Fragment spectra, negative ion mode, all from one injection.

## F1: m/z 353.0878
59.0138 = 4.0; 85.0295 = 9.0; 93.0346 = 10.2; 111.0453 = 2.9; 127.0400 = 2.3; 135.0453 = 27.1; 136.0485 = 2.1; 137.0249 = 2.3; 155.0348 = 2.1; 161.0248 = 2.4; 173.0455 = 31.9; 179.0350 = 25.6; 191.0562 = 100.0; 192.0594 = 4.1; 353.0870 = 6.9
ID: Level 2: Cryptochlorogenic acid | C16H18O9 | [M-H]- | O=C(C=Cc1ccc(O)c(O)c1)OC1C(O)CC(O)(C(=O)O)CC1O Alternative with the same formula: Chlorogenic Acid (O=C(C=Cc1ccc(O)c(O)c1)OC1CC(O)(C(=O)O)CC(O)C1O). Belongs to Organic oxygen compounds > Organooxygen compounds. CE 27.5.
Peaks: 353.0870: C16H17O9- (precursor); 191.0562: C7H11O6-; 179.0350: C9H7O4-; 173.0455: C7H9O5-; 161.0248: C9H5O3-; 137.0249: C7H5O3-; 135.0453: C8H7O2-; 111.0453: C6H7O2-; 93.0346: C6H5O-; 85.0295: C4H5O2-

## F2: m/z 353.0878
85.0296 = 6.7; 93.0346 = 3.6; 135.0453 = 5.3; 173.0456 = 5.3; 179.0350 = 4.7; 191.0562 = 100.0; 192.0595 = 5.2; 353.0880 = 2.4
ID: Best structure, with high confidence: Chlorogenic Acid, O=C(C=Cc1ccc(O)c(O)c1)OC1CC(O)(C(=O)O)CC(O)C1O (C16H18O9, [M-H]-). Class: Organooxygen compounds. CE 27.5.
Chance of each structure for C16H18O9 [M-H]-: 0.90 Chlorogenic Acid, O=C(C=Cc1ccc(O)c(O)c1)OC1CC(O)(C(=O)O)CC(O)C1O; 0.10 not listed
Peaks: 353.0880: C16H17O9- (precursor); 191.0562: C7H11O6- quinate; 179.0350: C9H7O4- caffeate; 173.0456: C7H9O5-; 135.0453: C8H7O2-; 85.0296: C4H5O2-

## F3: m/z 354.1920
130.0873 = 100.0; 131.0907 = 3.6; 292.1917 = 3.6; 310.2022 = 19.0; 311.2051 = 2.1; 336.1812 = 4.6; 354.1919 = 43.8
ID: Ion C18H28NO6-, likely [M-H]- of C18H29NO6; structure open. Class: Carboxylic acids and derivatives. CE 27.5.
Peaks: 354.1919: C18H28NO6- (precursor); 310.2022: C17H28NO4- (loss of CO2); 130.0873: C6H12NO2-

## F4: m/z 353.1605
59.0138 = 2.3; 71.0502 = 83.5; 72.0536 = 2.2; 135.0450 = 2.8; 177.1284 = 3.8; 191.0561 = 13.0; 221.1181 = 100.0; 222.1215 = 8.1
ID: Tentative composition C18H25O7-. CE 27.5.
Peaks: 221.1181: C13H17O3-; 191.0561: C7H11O6-; 71.0502: C4H7O-

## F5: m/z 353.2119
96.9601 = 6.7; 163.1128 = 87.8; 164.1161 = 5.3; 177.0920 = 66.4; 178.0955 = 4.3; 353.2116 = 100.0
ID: Ion C23H29O3-, likely [M-H]- of C23H30O3; structure open. Class: Benzene and substituted derivatives. CE 27.5.
Chance of each structure for C23H30O3 [M-H]-: 0.10 Cc1cc(Cc2cc(C)cc(C(C)(C)C=O)c2O)c(O)c(C(C)(C)C)c1 (in silico); 0.09 Cc1cc(C(C)(C)C)cc(Cc2cc(C(C)(C)C)cc(C=O)c2O)c1O; 0.04 Cc1cc(Cc2cc(C=O)cc(C(C)(C)C)c2O)c(O)c(C(C)(C)C)c1 (in silico); 0.03 bis(3-tert-butyl-2-hydroxy-5-methylphenyl)methanone, Cc1cc(C(=O)c2cc(C)cc(C(C)(C)C)c2O)c(O)c(C(C)(C)C)c1; 0.74 not listed
Peaks: 353.2116: C23H29O3- (precursor); 177.0920: C11H13O2-; 163.1128: C11H15O-

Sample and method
Species named by the depositors: Zanthoxylum armatum
Instrument: Q Exactive
Data set: Reference metabolome of Zanthoxylum armatum, several tissues, redundant spectra removed
